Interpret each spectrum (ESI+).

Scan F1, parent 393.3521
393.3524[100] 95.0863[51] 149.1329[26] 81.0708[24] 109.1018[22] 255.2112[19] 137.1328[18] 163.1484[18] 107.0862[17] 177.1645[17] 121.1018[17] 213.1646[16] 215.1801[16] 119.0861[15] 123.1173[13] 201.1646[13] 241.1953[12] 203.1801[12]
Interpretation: The ion is C29H45+. (p = 0.95). Eluted at 6.1 min.
Fragment ions: 81.0708 C6H9+ | 95.0863 C7H11+ | 107.0862 C8H11+ | 109.1018 C8H13+ | 119.0861 C9H11+ | 123.1173 C9H15+ | 137.1328 C10H17+ | 149.1329 C11H17+ | 163.1484 C12H19+ | 177.1645 C13H21+ | 201.1646 C15H21+ | 203.1801 C15H23+ | 213.1646 C16H21+ | 215.1801 C16H23+ | 241.1953 C18H25+ | 255.2112 C19H27+ | 393.3524 precursor

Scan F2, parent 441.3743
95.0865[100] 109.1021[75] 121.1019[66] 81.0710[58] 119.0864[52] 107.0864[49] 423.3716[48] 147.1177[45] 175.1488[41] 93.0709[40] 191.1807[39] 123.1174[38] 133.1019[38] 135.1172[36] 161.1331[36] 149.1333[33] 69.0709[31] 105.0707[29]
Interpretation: Tentative: 22-Hydoxy-2-hopen-1-one (C30H48O2, [M+H]+), C12(C)CCC3C(C(C)(C)O)CCC3(C)C1CCC1C3(C)C(=O)C=CC(C)(C)C3CCC12C, or a close isomer. Eluted at 6.4 min.
Fragment ions: 69.0709 C5H9+ | 81.0710 C6H9+ | 93.0709 C7H9+ | 95.0865 C7H11+ | 105.0707 C8H9+ | 107.0864 C8H11+ | 109.1021 C8H13+ | 119.0864 C9H11+ | 123.1174 C9H15+ | 133.1019 C10H13+ | 135.1172 C10H15+ | 147.1177 C11H15+ | 149.1333 C11H17+ | 161.1331 C12H17+ | 175.1488 C13H19+ | 191.1807 C14H23+

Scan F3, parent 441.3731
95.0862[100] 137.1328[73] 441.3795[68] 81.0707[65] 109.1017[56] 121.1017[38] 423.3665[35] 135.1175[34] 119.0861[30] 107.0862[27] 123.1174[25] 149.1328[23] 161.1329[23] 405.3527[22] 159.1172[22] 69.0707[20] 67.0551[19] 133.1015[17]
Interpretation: Protopanaxatriol, C30H52O4, [M+H-2H2O]+, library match (level 2). SMILES OC(C)(CCC=C(C)C)C1CCC2(C)C1C(O)CC1C3(C)CCC(O)C(C)(C)C3C(O)CC12C. Eluted at 6.5 min.
Fragment ions: 67.0551 C5H7+ | 69.0707 C5H9+ | 81.0707 C6H9+ | 95.0862 C7H11+ | 107.0862 C8H11+ | 109.1017 C8H13+ | 119.0861 C9H11+ | 123.1174 C9H15+ | 133.1015 C10H13+ | 135.1175 C10H15+ | 137.1328 C10H17+ | 149.1328 C11H17+ | 159.1172 C12H15+ | 161.1329 C12H17+ | 405.3527 C30H45+ (2 H2O lost) | 423.3665 C30H47O+ (H2O lost) | 441.3795 precursor

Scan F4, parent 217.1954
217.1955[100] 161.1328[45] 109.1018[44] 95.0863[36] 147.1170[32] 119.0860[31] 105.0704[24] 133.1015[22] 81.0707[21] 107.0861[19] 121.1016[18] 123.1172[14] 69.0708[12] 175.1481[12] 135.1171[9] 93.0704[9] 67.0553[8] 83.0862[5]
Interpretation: The ion is C16H25+. (p = 1.00). Eluted at 6.4 min.
Fragment ions: 67.0553 C5H7+ | 69.0708 C5H9+ | 81.0707 C6H9+ | 83.0862 C6H11+ | 93.0704 C7H9+ | 95.0863 C7H11+ | 105.0704 C8H9+ | 107.0861 C8H11+ | 109.1018 C8H13+ | 119.0860 C9H11+ (C7H14 lost) | 123.1172 C9H15+ (C7H10 lost) | 133.1015 C10H13+ (C6H12 lost) | 135.1171 C10H15+ (C6H10 lost) | 147.1170 C11H15+ (C5H10 lost) | 161.1328 C12H17+ (C4H8 lost) | 175.1481 C13H19+ (C3H6 lost) | 217.1955 precursor

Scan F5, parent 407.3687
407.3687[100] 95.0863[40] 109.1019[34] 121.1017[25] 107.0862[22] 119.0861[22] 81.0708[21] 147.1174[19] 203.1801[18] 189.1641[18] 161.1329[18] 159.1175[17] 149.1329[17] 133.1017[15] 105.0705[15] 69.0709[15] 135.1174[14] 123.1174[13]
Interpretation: The ion is C30H47+. (p = 0.97). Eluted at 6.3 min.
Fragment ions: 69.0709 C5H9+ | 81.0708 C6H9+ | 95.0863 C7H11+ | 105.0705 C8H9+ | 107.0862 C8H11+ | 109.1019 C8H13+ | 119.0861 C9H11+ | 123.1174 C9H15+ | 133.1017 C10H13+ | 135.1174 C10H15+ | 147.1174 C11H15+ | 149.1329 C11H17+ | 159.1175 C12H15+ | 161.1329 C12H17+ | 189.1641 C14H21+ | 203.1801 C15H23+ | 407.3687 precursor

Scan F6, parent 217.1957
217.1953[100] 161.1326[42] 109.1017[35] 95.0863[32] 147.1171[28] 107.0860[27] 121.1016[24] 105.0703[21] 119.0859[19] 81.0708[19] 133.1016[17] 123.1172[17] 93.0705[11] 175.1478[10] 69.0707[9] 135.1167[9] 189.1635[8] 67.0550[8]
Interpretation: The ion is C16H25+. (p = 1.00). Eluted at 6.3 min.
Fragment ions: 67.0550 C5H7+ | 69.0707 C5H9+ | 81.0708 C6H9+ | 93.0705 C7H9+ | 95.0863 C7H11+ | 105.0703 C8H9+ | 107.0860 C8H11+ | 109.1017 C8H13+ | 119.0859 C9H11+ (C7H14 lost) | 123.1172 C9H15+ (C7H10 lost) | 133.1016 C10H13+ (C6H12 lost) | 135.1167 C10H15+ (C6H10 lost) | 147.1171 C11H15+ (C5H10 lost) | 161.1326 C12H17+ (C4H8 lost) | 175.1478 C13H19+ (C3H6 lost) | 189.1635 C14H21+ (C2H4 lost) | 217.1953 precursor

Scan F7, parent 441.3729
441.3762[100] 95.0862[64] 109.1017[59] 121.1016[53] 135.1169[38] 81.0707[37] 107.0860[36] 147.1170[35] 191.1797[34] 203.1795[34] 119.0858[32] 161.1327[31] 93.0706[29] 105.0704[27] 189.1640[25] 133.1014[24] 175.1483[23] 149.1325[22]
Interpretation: The ion is C30H49O2+. (p = 1.00). Eluted at 6.4 min.
Fragment ions: 81.0707 C6H9+ | 93.0706 C7H9+ | 95.0862 C7H11+ | 105.0704 C8H9+ | 107.0860 C8H11+ | 109.1017 C8H13+ | 119.0858 C9H11+ | 133.1014 C10H13+ | 135.1169 C10H15+ | 147.1170 C11H15+ | 149.1325 C11H17+ | 161.1327 C12H17+ | 175.1483 C13H19+ | 189.1640 C14H21+ | 191.1797 C14H23+ | 203.1795 C15H23+ | 441.3762 precursor

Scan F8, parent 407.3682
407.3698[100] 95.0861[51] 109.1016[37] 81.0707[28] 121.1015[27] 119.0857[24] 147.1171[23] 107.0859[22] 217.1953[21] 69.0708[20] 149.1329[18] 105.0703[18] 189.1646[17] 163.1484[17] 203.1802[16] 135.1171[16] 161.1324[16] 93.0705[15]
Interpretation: The ion is C30H47+. (p = 0.97). Eluted at 6.1 min.
Fragment ions: 69.0708 C5H9+ | 81.0707 C6H9+ | 93.0705 C7H9+ | 95.0861 C7H11+ | 105.0703 C8H9+ | 107.0859 C8H11+ | 109.1016 C8H13+ | 119.0857 C9H11+ | 135.1171 C10H15+ | 147.1171 C11H15+ | 149.1329 C11H17+ | 161.1324 C12H17+ | 163.1484 C12H19+ | 189.1646 C14H21+ | 203.1802 C15H23+ | 217.1953 C16H25+ | 407.3698 precursor

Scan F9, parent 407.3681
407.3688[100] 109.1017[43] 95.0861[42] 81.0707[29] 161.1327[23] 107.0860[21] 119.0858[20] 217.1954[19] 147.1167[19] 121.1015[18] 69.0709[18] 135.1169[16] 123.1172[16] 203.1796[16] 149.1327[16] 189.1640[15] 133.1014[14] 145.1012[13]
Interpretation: The ion is C30H47+. (p = 0.97). Eluted at 6.4 min.
Fragment ions: 69.0709 C5H9+ | 81.0707 C6H9+ | 95.0861 C7H11+ | 107.0860 C8H11+ | 109.1017 C8H13+ | 119.0858 C9H11+ | 123.1172 C9H15+ | 133.1014 C10H13+ | 135.1169 C10H15+ | 145.1012 C11H13+ | 147.1167 C11H15+ | 149.1327 C11H17+ | 161.1327 C12H17+ | 189.1640 C14H21+ | 203.1796 C15H23+ | 217.1954 C16H25+ | 407.3688 precursor

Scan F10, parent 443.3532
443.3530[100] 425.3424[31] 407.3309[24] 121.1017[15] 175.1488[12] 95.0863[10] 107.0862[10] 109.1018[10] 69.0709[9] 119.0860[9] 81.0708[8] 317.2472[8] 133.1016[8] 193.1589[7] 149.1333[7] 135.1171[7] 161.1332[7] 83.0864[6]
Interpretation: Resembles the [M+H-H2O]+ spectrum of cholestan-6-oxo-3,5-diol (LMST01010126) (CC(C)CCCC(C)C1CCC2C3CC(=O)C4(O)CC(O)CCC4(C)C3CCC12C, m/z 401.3414); the precursor differs by +C2H2O. Ion formula C29H47O3+. The link is tentative. Eluted at 6.0 min.
Fragment ions: 69.0709 C5H9+ | 81.0708 C6H9+ | 83.0864 C6H11+ | 95.0863 C7H11+ | 107.0862 C8H11+ | 109.1018 C8H13+ | 119.0860 C9H11+ | 133.1016 C10H13+ | 135.1171 C10H15+ | 149.1333 C11H17+ | 161.1332 C12H17+ | 407.3309 C29H43O+ (2 H2O lost) | 425.3424 C29H45O2+ (H2O lost) | 443.3530 precursor

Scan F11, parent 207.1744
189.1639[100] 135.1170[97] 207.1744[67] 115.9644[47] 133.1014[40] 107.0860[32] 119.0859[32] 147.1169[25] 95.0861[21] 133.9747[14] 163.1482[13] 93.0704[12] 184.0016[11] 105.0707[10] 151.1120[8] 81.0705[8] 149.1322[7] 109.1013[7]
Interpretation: The ion is C14H23O+. (p = 1.00). Eluted at 6.1 min.
Fragment ions: 81.0705 C6H9+ | 93.0704 C7H9+ | 95.0861 C7H11+ | 105.0707 C8H9+ | 107.0860 C8H11+ | 109.1013 C8H13+ (C6H10O lost) | 119.0859 C9H11+ (C5H12O lost) | 133.1014 C10H13+ (C4H10O lost) | 135.1170 C10H15+ (C4H8O lost) | 147.1169 C11H15+ (C3H8O lost) | 149.1322 C11H17+ (C3H6O lost) | 151.1120 C10H15O+ (C4H8 lost) | 163.1482 C12H19+ (C2H4O lost) | 189.1639 C14H21+ (H2O lost) | 207.1744 precursor

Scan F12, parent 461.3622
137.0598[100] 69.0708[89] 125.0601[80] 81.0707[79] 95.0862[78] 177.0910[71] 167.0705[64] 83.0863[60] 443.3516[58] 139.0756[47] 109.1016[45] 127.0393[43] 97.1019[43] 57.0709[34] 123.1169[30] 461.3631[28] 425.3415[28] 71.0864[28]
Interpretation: The ion is C29H49O4+. (p = 0.99). Eluted at 6.0 min.
Fragment ions: 57.0709 C4H9+ | 69.0708 C5H9+ | 71.0864 C5H11+ | 81.0707 C6H9+ | 83.0863 C6H11+ | 95.0862 C7H11+ | 97.1019 C7H13+ | 109.1016 C8H13+ | 123.1169 C9H15+ | 125.0601 C7H9O2+ | 127.0393 C6H7O3+ | 137.0598 C8H9O2+ | 139.0756 C8H11O2+ | 167.0705 C9H11O3+ | 177.0910 C11H13O2+ | 425.3415 C29H45O2+ (2 H2O lost) | 443.3516 C29H47O3+ (H2O lost) | 461.3631 precursor

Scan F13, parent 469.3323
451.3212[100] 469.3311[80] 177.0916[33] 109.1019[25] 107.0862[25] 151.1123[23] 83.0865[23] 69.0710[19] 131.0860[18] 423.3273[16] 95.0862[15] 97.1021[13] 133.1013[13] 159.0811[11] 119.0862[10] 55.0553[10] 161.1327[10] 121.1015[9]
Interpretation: The ion is C30H45O4+. (p = 1.00). Eluted at 6.3 min.
Fragment ions: 55.0553 C4H7+ | 69.0710 C5H9+ | 83.0865 C6H11+ | 95.0862 C7H11+ | 97.1021 C7H13+ | 107.0862 C8H11+ | 109.1019 C8H13+ | 119.0862 C9H11+ | 131.0860 C10H11+ | 133.1013 C10H13+ | 151.1123 C10H15O+ | 159.0811 C11H11O+ | 161.1327 C12H17+ | 177.0916 C11H13O2+ | 423.3273 C29H43O2+ (CH2O2 lost) | 451.3212 C30H43O3+ (H2O lost) | 469.3311 precursor

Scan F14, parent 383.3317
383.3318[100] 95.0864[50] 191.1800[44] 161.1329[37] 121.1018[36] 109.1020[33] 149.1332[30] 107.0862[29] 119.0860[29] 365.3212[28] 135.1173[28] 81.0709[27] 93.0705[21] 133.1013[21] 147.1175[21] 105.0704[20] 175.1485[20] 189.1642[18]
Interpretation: The ion is C27H43O+. (p = 0.99). Eluted at 6.4 min.
Fragment ions: 81.0709 C6H9+ | 93.0705 C7H9+ | 95.0864 C7H11+ | 105.0704 C8H9+ | 107.0862 C8H11+ | 109.1020 C8H13+ | 119.0860 C9H11+ | 133.1013 C10H13+ | 135.1173 C10H15+ | 147.1175 C11H15+ | 149.1332 C11H17+ | 161.1329 C12H17+ | 175.1485 C13H19+ | 189.1642 C14H21+ | 191.1800 C14H23+ | 365.3212 C27H41+ (H2O lost) | 383.3318 precursor

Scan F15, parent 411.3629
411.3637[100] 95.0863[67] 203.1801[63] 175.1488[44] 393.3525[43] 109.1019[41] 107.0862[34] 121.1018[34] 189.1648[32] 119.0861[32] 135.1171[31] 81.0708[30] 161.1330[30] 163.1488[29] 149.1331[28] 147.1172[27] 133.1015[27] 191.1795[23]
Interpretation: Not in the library, but it fragments like 17(21)-Hopen-6-one (CC(C)C1=C2CCC3(C)C(CCC4C5(C)CCCC(C)(C)C5C(=O)CC43C)C2(C)CC1) offset by -14.0157 = -CH2. Likely C29H46O, observed as [M+H]+. Reads as one CH2 fewer (demethylated form or lower homolog). The link is tentative. Eluted at 6.0 min.
Fragment ions: 81.0708 C6H9+ | 95.0863 C7H11+ | 107.0862 C8H11+ | 109.1019 C8H13+ | 119.0861 C9H11+ | 133.1015 C10H13+ | 135.1171 C10H15+ | 147.1172 C11H15+ | 149.1331 C11H17+ | 161.1330 C12H17+ | 163.1488 C12H19+ | 175.1488 C13H19+ | 189.1648 C14H21+ | 191.1795 C14H23+ | 203.1801 C15H23+ | 393.3525 C29H45+ (H2O lost) | 411.3637 precursor

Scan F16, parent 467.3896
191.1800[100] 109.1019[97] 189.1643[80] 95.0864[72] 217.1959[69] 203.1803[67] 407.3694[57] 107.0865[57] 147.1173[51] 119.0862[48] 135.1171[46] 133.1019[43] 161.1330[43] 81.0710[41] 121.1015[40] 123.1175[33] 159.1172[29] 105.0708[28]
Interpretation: The ion is C32H51O2+. (p = 1.00). Eluted at 6.0 min.
Fragment ions: 81.0710 C6H9+ | 95.0864 C7H11+ | 105.0708 C8H9+ | 107.0865 C8H11+ | 109.1019 C8H13+ | 119.0862 C9H11+ | 123.1175 C9H15+ | 133.1019 C10H13+ | 135.1171 C10H15+ | 147.1173 C11H15+ | 159.1172 C12H15+ | 161.1330 C12H17+ | 189.1643 C14H21+ | 191.1800 C14H23+ | 203.1803 C15H23+ | 217.1959 C16H25+ | 407.3694 C30H47+ (C2H4O2 lost)

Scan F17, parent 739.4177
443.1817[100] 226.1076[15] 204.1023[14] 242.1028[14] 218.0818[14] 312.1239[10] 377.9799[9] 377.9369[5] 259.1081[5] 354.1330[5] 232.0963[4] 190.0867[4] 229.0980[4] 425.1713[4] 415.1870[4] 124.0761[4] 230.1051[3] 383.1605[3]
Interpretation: Not annotated. Eluted at 6.1 min.

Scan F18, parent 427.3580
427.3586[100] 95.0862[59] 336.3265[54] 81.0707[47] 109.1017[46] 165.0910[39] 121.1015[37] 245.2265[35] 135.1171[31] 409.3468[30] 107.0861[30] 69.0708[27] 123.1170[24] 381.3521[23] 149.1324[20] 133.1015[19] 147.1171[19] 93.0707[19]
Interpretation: The ion is C29H47O2+. (p = 0.97). Eluted at 6.1 min.
Fragment ions: 69.0708 C5H9+ | 81.0707 C6H9+ | 93.0707 C7H9+ | 95.0862 C7H11+ | 107.0861 C8H11+ | 109.1017 C8H13+ | 123.1170 C9H15+ | 133.1015 C10H13+ | 135.1171 C10H15+ | 147.1171 C11H15+ | 149.1324 C11H17+ | 165.0910 C10H13O2+ | 245.2265 C18H29+ | 381.3521 C28H45+ (CH2O2 lost) | 409.3468 C29H45O+ (H2O lost) | 427.3586 precursor

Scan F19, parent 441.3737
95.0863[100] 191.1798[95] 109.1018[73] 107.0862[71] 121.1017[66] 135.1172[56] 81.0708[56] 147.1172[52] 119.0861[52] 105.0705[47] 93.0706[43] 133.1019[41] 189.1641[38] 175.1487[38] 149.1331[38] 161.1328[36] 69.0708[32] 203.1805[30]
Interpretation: C30H52O4, seen as [M+H-2H2O]+. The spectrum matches Protopanaxatriol, CC(C)=CCCC(C)(O)C1CCC2(C)C1C(O)CC1C3(C)CCC(O)C(C)(C)C3C(O)CC12C (MSI level 2). Eluted at 6.3 min.
Fragment ions: 69.0708 C5H9+ | 81.0708 C6H9+ | 93.0706 C7H9+ | 95.0863 C7H11+ | 105.0705 C8H9+ | 107.0862 C8H11+ | 109.1018 C8H13+ | 119.0861 C9H11+ | 133.1019 C10H13+ | 135.1172 C10H15+ | 147.1172 C11H15+ | 149.1331 C11H17+ | 161.1328 C12H17+ | 175.1487 C13H19+ | 189.1641 C14H21+

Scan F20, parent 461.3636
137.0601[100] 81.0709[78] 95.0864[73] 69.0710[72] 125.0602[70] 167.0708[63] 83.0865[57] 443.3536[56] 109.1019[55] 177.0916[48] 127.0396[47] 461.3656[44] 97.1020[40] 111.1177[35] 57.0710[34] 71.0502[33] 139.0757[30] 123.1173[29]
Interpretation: The ion is C29H49O4+. (p = 0.99). Eluted at 5.9 min.
Fragment ions: 57.0710 C4H9+ | 69.0710 C5H9+ | 71.0502 C4H7O+ | 81.0709 C6H9+ | 83.0865 C6H11+ | 95.0864 C7H11+ | 97.1020 C7H13+ | 109.1019 C8H13+ | 111.1177 C8H15+ | 123.1173 C9H15+ | 125.0602 C7H9O2+ | 127.0396 C6H7O3+ | 137.0601 C8H9O2+ | 139.0757 C8H11O2+ | 167.0708 C9H11O3+ | 177.0916 C11H13O2+ | 443.3536 C29H47O3+ (H2O lost) | 461.3656 precursor

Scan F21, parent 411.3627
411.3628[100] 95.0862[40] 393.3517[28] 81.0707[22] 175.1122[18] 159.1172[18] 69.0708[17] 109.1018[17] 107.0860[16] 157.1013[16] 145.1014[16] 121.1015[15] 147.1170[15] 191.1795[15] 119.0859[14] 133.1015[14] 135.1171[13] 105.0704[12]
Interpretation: The ion is C29H47O+. (p = 0.99). Eluted at 6.4 min.
Fragment ions: 69.0708 C5H9+ | 81.0707 C6H9+ | 95.0862 C7H11+ | 105.0704 C8H9+ | 107.0860 C8H11+ | 109.1018 C8H13+ | 119.0859 C9H11+ | 133.1015 C10H13+ | 135.1171 C10H15+ | 145.1014 C11H13+ | 147.1170 C11H15+ | 157.1013 C12H13+ | 159.1172 C12H15+ | 175.1122 C12H15O+ | 191.1795 C14H23+ | 393.3517 C29H45+ (H2O lost) | 411.3628 precursor

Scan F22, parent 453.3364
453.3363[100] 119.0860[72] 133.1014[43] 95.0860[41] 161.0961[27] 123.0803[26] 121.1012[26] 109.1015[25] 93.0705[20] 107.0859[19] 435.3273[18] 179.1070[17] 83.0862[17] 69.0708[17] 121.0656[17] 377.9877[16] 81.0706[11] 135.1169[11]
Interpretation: The ion is C30H45O3+. (p = 0.98). Eluted at 5.9 min.
Fragment ions: 69.0708 C5H9+ | 81.0706 C6H9+ | 83.0862 C6H11+ | 93.0705 C7H9+ | 95.0860 C7H11+ | 107.0859 C8H11+ | 109.1015 C8H13+ | 119.0860 C9H11+ | 121.0656 C8H9O+ | 123.0803 C8H11O+ | 133.1014 C10H13+ | 135.1169 C10H15+ | 161.0961 C11H13O+ | 179.1070 C11H15O2+ | 435.3273 C30H43O2+ (H2O lost) | 453.3363 precursor

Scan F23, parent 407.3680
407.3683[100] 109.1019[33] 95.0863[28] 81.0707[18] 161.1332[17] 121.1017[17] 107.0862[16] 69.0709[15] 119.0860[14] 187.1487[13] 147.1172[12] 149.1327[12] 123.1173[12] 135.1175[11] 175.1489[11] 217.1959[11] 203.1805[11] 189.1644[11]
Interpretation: The ion is C30H47+. (p = 0.97). Eluted at 6.4 min.
Fragment ions: 69.0709 C5H9+ | 81.0707 C6H9+ | 95.0863 C7H11+ | 107.0862 C8H11+ | 109.1019 C8H13+ | 119.0860 C9H11+ | 123.1173 C9H15+ | 135.1175 C10H15+ | 147.1172 C11H15+ | 149.1327 C11H17+ | 161.1332 C12H17+ | 175.1489 C13H19+ | 187.1487 C14H19+ | 189.1644 C14H21+ | 203.1805 C15H23+ | 217.1959 C16H25+ | 407.3683 precursor

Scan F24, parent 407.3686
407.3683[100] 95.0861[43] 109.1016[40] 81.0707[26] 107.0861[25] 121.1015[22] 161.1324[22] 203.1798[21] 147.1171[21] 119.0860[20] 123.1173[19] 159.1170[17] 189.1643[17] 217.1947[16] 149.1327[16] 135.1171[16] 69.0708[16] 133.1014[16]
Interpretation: The ion is C30H47+. (p = 0.97). Eluted at 6.3 min.
Fragment ions: 69.0708 C5H9+ | 81.0707 C6H9+ | 95.0861 C7H11+ | 107.0861 C8H11+ | 109.1016 C8H13+ | 119.0860 C9H11+ | 123.1173 C9H15+ | 133.1014 C10H13+ | 135.1171 C10H15+ | 147.1171 C11H15+ | 149.1327 C11H17+ | 159.1170 C12H15+ | 161.1324 C12H17+ | 189.1643 C14H21+ | 203.1798 C15H23+ | 217.1947 C16H25+ | 407.3683 precursor

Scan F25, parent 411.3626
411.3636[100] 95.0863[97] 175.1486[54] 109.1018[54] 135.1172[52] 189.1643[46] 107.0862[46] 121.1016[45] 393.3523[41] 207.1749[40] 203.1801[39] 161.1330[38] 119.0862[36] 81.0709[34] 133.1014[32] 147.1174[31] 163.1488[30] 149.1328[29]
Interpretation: The ion is C29H47O+. Likely class: Steroids and steroid derivatives. (p = 1.00). Eluted at 6.1 min.
Fragment ions: 81.0709 C6H9+ | 95.0863 C7H11+ | 107.0862 C8H11+ | 109.1018 C8H13+ | 119.0862 C9H11+ | 133.1014 C10H13+ | 135.1172 C10H15+ | 147.1174 C11H15+ | 149.1328 C11H17+ | 161.1330 C12H17+ | 163.1488 C12H19+ | 175.1486 C13H19+ | 189.1643 C14H21+ | 203.1801 C15H23+ | 207.1749 C14H23O+ | 393.3523 C29H45+ (H2O lost) | 411.3636 precursor

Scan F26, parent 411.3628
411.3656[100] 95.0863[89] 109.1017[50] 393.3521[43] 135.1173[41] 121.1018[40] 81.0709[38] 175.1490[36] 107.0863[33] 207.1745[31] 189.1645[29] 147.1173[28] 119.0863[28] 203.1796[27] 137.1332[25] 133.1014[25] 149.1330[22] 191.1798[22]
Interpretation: The ion is C29H47O+. (p = 0.99). Eluted at 6.4 min.
Fragment ions: 81.0709 C6H9+ | 95.0863 C7H11+ | 107.0863 C8H11+ | 109.1017 C8H13+ | 119.0863 C9H11+ | 133.1014 C10H13+ | 135.1173 C10H15+ | 137.1332 C10H17+ | 147.1173 C11H15+ | 149.1330 C11H17+ | 175.1490 C13H19+ | 189.1645 C14H21+ | 191.1798 C14H23+ | 203.1796 C15H23+ | 207.1745 C14H23O+ | 393.3521 C29H45+ (H2O lost) | 411.3656 precursor

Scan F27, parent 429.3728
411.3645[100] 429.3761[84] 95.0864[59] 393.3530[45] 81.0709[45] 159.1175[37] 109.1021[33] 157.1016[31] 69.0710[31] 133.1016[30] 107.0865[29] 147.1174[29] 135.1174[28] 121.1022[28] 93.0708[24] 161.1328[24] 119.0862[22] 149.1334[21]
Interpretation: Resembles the [M+H-H2O]+ spectrum of cholestan-6-oxo-3,5-diol (LMST01010126) (CC(C)CCCC(C)C1CCC2C3CC(=O)C4(O)CC(O)CCC4(C)C3CCC12C, m/z 401.3414); the precursor differs by +C2H4. That gives C29H49O2+. The scaffold is a hypothesis. Eluted at 6.5 min.
Fragment ions: 69.0710 C5H9+ | 81.0709 C6H9+ | 93.0708 C7H9+ | 95.0864 C7H11+ | 107.0865 C8H11+ | 109.1021 C8H13+ | 119.0862 C9H11+ | 133.1016 C10H13+ | 135.1174 C10H15+ | 147.1174 C11H15+ | 149.1334 C11H17+ | 157.1016 C12H13+ | 159.1175 C12H15+ | 161.1328 C12H17+ | 393.3530 C29H45+ (2 H2O lost) | 411.3645 C29H47O+ (H2O lost) | 429.3761 precursor

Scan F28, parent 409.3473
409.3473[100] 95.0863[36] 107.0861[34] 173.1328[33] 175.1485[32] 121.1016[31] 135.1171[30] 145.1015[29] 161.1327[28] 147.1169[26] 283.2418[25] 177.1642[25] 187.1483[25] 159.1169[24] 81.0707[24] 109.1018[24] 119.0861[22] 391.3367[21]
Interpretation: The ion is C29H45O+. (p = 1.00). Eluted at 6.3 min.
Fragment ions: 81.0707 C6H9+ | 95.0863 C7H11+ | 107.0861 C8H11+ | 109.1018 C8H13+ | 119.0861 C9H11+ | 135.1171 C10H15+ | 145.1015 C11H13+ | 147.1169 C11H15+ | 159.1169 C12H15+ | 161.1327 C12H17+ | 173.1328 C13H17+ | 175.1485 C13H19+ | 177.1642 C13H21+ | 187.1483 C14H19+ | 283.2418 C21H31+ | 391.3367 C29H43+ (H2O lost) | 409.3473 precursor

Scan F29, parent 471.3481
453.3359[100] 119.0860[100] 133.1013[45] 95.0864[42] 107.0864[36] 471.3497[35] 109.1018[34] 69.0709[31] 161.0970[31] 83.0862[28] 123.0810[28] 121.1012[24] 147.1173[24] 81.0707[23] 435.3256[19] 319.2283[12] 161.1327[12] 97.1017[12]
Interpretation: The ion is C30H47O4+. (p = 1.00). Eluted at 6.0 min.
Fragment ions: 69.0709 C5H9+ | 81.0707 C6H9+ | 83.0862 C6H11+ | 95.0864 C7H11+ | 97.1017 C7H13+ | 107.0864 C8H11+ | 109.1018 C8H13+ | 119.0860 C9H11+ | 123.0810 C8H11O+ | 133.1013 C10H13+ | 147.1173 C11H15+ | 161.0970 C11H13O+ | 161.1327 C12H17+ | 319.2283 C20H31O3+ | 435.3256 C30H43O2+ (2 H2O lost) | 453.3359 C30H45O3+ (H2O lost) | 471.3497 precursor

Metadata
Organism or sample type: Tabernaemontana coffeoides
Mass spectrometer: Q Exactive
Sample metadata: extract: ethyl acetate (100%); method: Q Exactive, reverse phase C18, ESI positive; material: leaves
Study: sdiv ecometabolomics toydataset
